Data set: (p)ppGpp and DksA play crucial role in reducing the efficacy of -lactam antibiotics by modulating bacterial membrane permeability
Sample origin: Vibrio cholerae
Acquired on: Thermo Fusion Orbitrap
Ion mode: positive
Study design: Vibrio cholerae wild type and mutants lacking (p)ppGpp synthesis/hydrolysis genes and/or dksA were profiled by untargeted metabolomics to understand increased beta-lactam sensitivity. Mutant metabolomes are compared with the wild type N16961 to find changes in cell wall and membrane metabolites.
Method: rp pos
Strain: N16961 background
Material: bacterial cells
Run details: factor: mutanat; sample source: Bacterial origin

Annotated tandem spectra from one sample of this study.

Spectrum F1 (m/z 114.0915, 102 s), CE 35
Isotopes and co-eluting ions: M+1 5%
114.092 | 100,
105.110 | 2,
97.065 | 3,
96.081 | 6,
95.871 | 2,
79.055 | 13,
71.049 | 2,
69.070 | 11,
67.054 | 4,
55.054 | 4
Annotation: The ion is C6H12NO+. Estimated probability 1.00.
Peak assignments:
55.054 C4H7+
67.054 C5H7+
69.070 C5H9+
71.049 C4H7O+
79.055 C6H7+
96.081 C6H10N+
97.065 C6H9O+
114.092 C6H12NO+ precursor

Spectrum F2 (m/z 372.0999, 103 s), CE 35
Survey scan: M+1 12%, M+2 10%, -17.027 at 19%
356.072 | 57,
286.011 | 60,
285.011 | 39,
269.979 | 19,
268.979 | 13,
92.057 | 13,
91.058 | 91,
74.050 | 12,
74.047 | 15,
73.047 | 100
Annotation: Not annotated.

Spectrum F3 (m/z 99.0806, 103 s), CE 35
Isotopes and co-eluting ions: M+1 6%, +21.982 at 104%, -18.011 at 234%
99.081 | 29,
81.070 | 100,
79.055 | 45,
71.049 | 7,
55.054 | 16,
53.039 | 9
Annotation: C6H11O+; most likely C6H10O as [M+H]+. No structure assigned. Estimated probability 0.78.
Peak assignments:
53.039 C4H5+
55.054 C4H7+
71.049 C4H7O+
81.070 C6H9+
99.081 C6H11O+ precursor
Chance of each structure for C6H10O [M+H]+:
Cyclohexanone, O=C1CCCCC1: 22%
3-methylcyclopentanone, CC1CCC(=O)C1: 8%
4-hexen-3-one, CC=CC(=O)CC: 7%
other: 63%

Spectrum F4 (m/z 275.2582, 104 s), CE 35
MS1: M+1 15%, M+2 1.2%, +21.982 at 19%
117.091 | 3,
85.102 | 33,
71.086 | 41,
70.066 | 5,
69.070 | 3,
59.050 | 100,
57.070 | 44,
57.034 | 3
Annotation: C16H35O3+; most likely C16H34O3 as [M+H]+. No structure assigned. Estimated probability 0.98.
Peak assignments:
57.070 C4H9+
59.050 C3H7O+
71.086 C5H11+
85.102 C6H13+
Chance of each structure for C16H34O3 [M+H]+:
1-(1-decoxypropan-2-yloxy)propan-2-ol, CCCCCCCCCCOCC(C)OCC(C)O: 11%
CC(C)CCCC(C)CCOCC(C)OCC(C)O (in silico): 8%
other: 81%

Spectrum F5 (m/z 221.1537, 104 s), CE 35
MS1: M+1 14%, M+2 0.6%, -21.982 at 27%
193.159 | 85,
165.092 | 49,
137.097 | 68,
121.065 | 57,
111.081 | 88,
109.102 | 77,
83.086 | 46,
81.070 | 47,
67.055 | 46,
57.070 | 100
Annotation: The ion is C14H21O2+. Estimated probability 1.00.
Peak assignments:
57.070 C4H9+
67.055 C5H7+
81.070 C6H9+
83.086 C6H11+
109.102 C8H13+
111.081 C7H11O+
121.065 C8H9O+
137.097 C9H13O+
165.092 C10H13O2+
193.159 C13H21O+

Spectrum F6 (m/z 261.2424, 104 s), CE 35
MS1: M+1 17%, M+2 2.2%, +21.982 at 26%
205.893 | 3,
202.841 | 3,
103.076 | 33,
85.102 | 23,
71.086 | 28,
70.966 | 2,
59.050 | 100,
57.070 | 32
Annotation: C15H33O3+; most likely C15H32O3 as [M+H]+. No structure assigned. Likely class: Organooxygen compounds. Estimated probability 0.97.
Peak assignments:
57.070 C4H9+
59.050 C3H7O+
71.086 C5H11+
85.102 C6H13+
103.076 C5H11O2+
Chance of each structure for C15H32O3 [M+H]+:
1-[2-(2-methoxyethoxy)ethoxy]decane, CCCCCCCCCCOCCOCCOC: 45%
other: 55%

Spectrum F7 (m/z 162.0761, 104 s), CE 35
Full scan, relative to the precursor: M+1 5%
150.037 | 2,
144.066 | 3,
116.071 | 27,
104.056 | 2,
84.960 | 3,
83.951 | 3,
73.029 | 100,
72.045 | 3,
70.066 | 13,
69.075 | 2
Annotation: The ion is C6H12NO4+. Estimated probability 0.99.
Peak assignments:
70.066 C4H8N+
73.029 C3H5O2+
116.071 C5H10NO2+

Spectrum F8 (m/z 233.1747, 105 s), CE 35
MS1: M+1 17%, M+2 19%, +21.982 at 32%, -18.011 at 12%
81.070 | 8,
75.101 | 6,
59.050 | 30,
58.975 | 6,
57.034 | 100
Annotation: The ion is C12H25O4+. Estimated probability 0.98.
Peak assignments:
57.034 C3H5O+
59.050 C3H7O+
81.070 C6H9+
Chance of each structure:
C=CCOCC(C)OCC(C)OCC(C)O as [M+H]+: 5%
Tetrapropylene glycol, CC(O)COC(C)COC(C)COC(C)CO as [M+H-H2O]+: 5%
other: 90%

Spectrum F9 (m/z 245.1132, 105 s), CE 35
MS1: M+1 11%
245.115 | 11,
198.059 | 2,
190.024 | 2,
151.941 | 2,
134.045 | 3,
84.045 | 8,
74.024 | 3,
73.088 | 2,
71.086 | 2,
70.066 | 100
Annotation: C10H17N2O5+; most likely C10H16N2O5 as [M+H]+. No structure assigned. Estimated probability 0.97.
Peak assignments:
70.066 C4H8N+
84.045 C4H6NO+
245.115 C10H17N2O5+ precursor
Chance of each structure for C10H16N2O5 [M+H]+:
Prolylglutamic acid, O=C(O)CCC(NC(=O)C1CCCN1)C(=O)O: 17%
other: 83%

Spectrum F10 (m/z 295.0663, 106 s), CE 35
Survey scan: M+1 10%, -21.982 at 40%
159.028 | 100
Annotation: The ion is C10H8N8NaO2+. This ion alone may not settle the call. Estimated probability 0.96.
Peak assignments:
159.028 C5H4N4NaO+

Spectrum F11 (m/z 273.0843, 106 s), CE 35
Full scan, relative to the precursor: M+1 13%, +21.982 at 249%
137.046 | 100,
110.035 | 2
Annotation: The ion is C10H9N8O2+. Likely class: Imidazopyrimidines. Estimated probability 0.98.
Peak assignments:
137.046 C5H5N4O+

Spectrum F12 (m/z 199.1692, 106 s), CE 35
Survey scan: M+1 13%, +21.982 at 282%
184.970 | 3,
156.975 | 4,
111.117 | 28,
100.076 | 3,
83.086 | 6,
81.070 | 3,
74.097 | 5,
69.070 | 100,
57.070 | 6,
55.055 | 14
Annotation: The ion is C12H23O2+. Estimated probability 1.00.
Peak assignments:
55.055 C4H7+
57.070 C4H9+
69.070 C5H9+
83.086 C6H11+
111.117 C8H15+

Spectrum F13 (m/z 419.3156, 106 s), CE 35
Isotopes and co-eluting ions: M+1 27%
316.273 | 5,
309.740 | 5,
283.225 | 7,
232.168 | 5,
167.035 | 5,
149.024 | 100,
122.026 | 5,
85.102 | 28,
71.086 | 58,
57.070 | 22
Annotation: Formula only (level 4): C26H42O4, [M+H]+.
Peak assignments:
57.070 C4H9+
71.086 C5H11+
85.102 C6H13+
149.024 C8H5O3+
167.035 C8H7O4+

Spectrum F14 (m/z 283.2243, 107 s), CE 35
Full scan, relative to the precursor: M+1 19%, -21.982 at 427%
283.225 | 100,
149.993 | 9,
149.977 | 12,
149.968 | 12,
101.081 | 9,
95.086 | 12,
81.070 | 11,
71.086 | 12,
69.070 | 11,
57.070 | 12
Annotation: C15H32NaO3+; most likely C15H32O3 as [M+Na]+. No structure assigned. Likely class: Organooxygen compounds. This ion alone may not settle the call. Estimated probability 0.90.
Peak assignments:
57.070 C4H9+
69.070 C5H9+
71.086 C5H11+
81.070 C6H9+
95.086 C7H11+
283.225 C15H32NaO3+ precursor

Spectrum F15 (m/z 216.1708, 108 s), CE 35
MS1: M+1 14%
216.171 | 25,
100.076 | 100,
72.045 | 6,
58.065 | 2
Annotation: The ion is C10H22N3O2+. Estimated probability 1.00.
Peak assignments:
72.045 C3H6NO+
100.076 C5H10NO+
216.171 C10H22N3O2+ precursor

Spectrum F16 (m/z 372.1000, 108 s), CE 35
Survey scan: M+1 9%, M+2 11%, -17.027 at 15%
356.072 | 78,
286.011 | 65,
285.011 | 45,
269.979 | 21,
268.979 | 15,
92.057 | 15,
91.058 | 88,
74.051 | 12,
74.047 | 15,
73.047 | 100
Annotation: No annotation.

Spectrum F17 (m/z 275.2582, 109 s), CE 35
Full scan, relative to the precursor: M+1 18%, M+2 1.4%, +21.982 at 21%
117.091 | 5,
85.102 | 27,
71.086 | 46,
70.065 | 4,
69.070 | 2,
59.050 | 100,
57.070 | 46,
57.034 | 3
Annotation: C16H35O3+; most likely C16H34O3 as [M+H]+. No structure assigned. Estimated probability 0.99.
Peak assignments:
57.070 C4H9+
59.050 C3H7O+
71.086 C5H11+
85.102 C6H13+
117.091 C6H13O2+
Chance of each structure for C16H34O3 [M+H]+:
1-(1-decoxypropan-2-yloxy)propan-2-ol, CCCCCCCCCCOCC(C)OCC(C)O: 11%
CC(C)CCCC(C)CCOCC(C)OCC(C)O (in silico): 8%
other: 81%

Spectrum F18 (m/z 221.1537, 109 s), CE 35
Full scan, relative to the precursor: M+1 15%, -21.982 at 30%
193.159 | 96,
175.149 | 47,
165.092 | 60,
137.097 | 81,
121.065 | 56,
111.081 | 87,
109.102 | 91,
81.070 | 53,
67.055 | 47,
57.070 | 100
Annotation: The ion is C14H21O2+. Estimated probability 1.00.
Peak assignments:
57.070 C4H9+
67.055 C5H7+
81.070 C6H9+
109.102 C8H13+
111.081 C7H11O+
121.065 C8H9O+
137.097 C9H13O+
165.092 C10H13O2+
175.149 C13H19+
193.159 C13H21O+

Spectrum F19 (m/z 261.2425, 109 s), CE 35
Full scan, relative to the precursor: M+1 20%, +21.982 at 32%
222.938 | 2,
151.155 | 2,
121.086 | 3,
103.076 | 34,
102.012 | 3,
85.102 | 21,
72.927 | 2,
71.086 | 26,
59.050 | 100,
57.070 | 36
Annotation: C15H33O3+; most likely C15H32O3 as [M+H]+. No structure assigned. Likely class: Organooxygen compounds. Estimated probability 0.97.
Peak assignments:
57.070 C4H9+
59.050 C3H7O+
71.086 C5H11+
85.102 C6H13+
103.076 C5H11O2+
Chance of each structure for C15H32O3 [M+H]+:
1-[2-(2-methoxyethoxy)ethoxy]decane, CCCCCCCCCCOCCOCCOC: 45%
other: 55%

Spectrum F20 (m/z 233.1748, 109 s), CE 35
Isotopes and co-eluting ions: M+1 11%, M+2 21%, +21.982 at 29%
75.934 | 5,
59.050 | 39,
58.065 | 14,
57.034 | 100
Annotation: The ion is C12H25O4+. Estimated probability 0.95.
Peak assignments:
57.034 C3H5O+
59.050 C3H7O+
Chance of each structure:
Tetrapropylene glycol, CC(O)COC(C)COC(C)COC(C)CO as [M+H-H2O]+: 5%
3-[3-(3-prop-2-enoxypropoxy)propoxy]propan-1-ol, C=CCOCCCOCCCOCCCO as [M+H]+: 5%
CC=COC(C)COCC(C)OCC(C)O as [M+H]+ (in silico): 3%
other: 87%

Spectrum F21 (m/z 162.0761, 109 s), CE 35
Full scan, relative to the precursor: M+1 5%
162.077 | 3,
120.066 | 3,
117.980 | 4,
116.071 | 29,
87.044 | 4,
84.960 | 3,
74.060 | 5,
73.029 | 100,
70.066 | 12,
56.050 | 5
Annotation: The ion is C6H12NO4+. Estimated probability 0.99.
Peak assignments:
56.050 C3H6N+
70.066 C4H8N+
73.029 C3H5O2+
74.060 C3H8NO+
116.071 C5H10NO2+
162.077 C6H12NO4+ precursor

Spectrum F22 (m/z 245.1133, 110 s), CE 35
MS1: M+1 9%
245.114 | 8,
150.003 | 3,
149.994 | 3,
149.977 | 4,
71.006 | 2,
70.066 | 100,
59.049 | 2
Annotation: C10H17N2O5+; most likely C10H16N2O5 as [M+H]+. No structure assigned. Estimated probability 0.98.
Peak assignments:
70.066 C4H8N+
245.114 C10H17N2O5+ precursor
Chance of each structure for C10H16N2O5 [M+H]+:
Prolylglutamic acid, O=C(O)CCC(NC(=O)C1CCCN1)C(=O)O: 17%
other: 83%

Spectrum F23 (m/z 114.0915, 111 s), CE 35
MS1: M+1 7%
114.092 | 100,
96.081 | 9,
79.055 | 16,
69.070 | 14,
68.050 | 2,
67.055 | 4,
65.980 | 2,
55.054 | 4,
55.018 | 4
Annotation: The ion is C6H12NO+. Estimated probability 1.00.
Peak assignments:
55.018 C3H3O+
55.054 C4H7+
67.055 C5H7+
68.050 C4H6N+
69.070 C5H9+
79.055 C6H7+
96.081 C6H10N+
114.092 C6H12NO+ precursor

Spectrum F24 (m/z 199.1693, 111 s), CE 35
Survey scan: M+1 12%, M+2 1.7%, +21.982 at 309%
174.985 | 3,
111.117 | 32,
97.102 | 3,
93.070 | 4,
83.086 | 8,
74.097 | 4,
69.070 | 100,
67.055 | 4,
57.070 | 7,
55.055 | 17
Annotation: The ion is C12H23O2+. Estimated probability 1.00.
Peak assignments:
55.055 C4H7+
57.070 C4H9+
69.070 C5H9+
83.086 C6H11+
93.070 C7H9+
111.117 C8H15+

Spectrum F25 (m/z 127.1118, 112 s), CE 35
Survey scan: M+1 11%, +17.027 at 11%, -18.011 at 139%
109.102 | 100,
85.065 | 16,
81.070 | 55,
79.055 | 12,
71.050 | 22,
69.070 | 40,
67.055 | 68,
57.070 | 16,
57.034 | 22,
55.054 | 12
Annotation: C8H15O+; most likely C8H14O as [M+H]+. No structure assigned. Estimated probability 0.92.
Peak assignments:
55.054 C4H7+
57.034 C3H5O+
57.070 C4H9+
67.055 C5H7+
69.070 C5H9+
71.050 C4H7O+
79.055 C6H7+
81.070 C6H9+
85.065 C5H9O+
109.102 C8H13+

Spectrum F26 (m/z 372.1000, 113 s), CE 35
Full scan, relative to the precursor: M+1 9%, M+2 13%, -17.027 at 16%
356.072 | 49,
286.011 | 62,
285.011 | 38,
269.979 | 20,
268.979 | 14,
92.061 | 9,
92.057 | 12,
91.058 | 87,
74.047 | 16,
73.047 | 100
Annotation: No confident match or formula.

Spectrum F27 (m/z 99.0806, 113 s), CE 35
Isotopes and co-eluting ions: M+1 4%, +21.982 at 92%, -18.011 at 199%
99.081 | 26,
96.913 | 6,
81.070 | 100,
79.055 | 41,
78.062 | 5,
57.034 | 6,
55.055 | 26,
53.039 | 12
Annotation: C6H11O+; most likely C6H10O as [M+H]+. No structure assigned. Estimated probability 0.78.
Peak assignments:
53.039 C4H5+
55.055 C4H7+
57.034 C3H5O+
81.070 C6H9+
99.081 C6H11O+ precursor
Chance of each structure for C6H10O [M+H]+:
Cyclohexanone, O=C1CCCCC1: 21%
3-methylcyclopentanone, CC1CCC(=O)C1: 8%
4-hexen-3-one, CC=CC(=O)CC: 7%
other: 64%

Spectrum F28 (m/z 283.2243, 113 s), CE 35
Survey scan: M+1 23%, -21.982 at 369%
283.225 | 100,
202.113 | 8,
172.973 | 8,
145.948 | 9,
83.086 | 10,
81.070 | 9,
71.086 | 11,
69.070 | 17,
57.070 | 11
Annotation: C15H32NaO3+; most likely C15H32O3 as [M+Na]+. No structure assigned. Likely class: Organooxygen compounds. This ion alone may not settle the call. Estimated probability 0.90.
Peak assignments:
57.070 C4H9+
69.070 C5H9+
71.086 C5H11+
81.070 C6H9+
83.086 C6H11+
283.225 C15H32NaO3+ precursor

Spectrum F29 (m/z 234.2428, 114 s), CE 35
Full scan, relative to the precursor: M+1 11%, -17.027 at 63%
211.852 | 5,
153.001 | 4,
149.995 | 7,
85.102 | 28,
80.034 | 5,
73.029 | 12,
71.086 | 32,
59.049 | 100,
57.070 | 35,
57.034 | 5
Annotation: C13H32NO2+; most likely C13H28O2 as [M+NH4]+. No structure assigned. Likely class: Organooxygen compounds. Estimated probability 0.91.
Peak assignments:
57.034 C3H5O+
57.070 C4H9+
59.049 C3H7O+
71.086 C5H11+
85.102 C6H13+

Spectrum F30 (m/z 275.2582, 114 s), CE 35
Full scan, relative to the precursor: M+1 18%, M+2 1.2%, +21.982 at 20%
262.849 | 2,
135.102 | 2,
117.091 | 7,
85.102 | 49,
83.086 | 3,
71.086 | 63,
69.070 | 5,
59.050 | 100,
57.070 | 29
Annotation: C16H35O3+; most likely C16H34O3 as [M+H]+. No structure assigned. Estimated probability 0.99.
Peak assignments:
57.070 C4H9+
59.050 C3H7O+
69.070 C5H9+
71.086 C5H11+
85.102 C6H13+
117.091 C6H13O2+
Chance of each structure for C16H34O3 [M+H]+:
1-(1-decoxypropan-2-yloxy)propan-2-ol, CCCCCCCCCCOCC(C)OCC(C)O: 11%
CC(C)CCCC(C)CCOCC(C)OCC(C)O (in silico): 8%
other: 81%
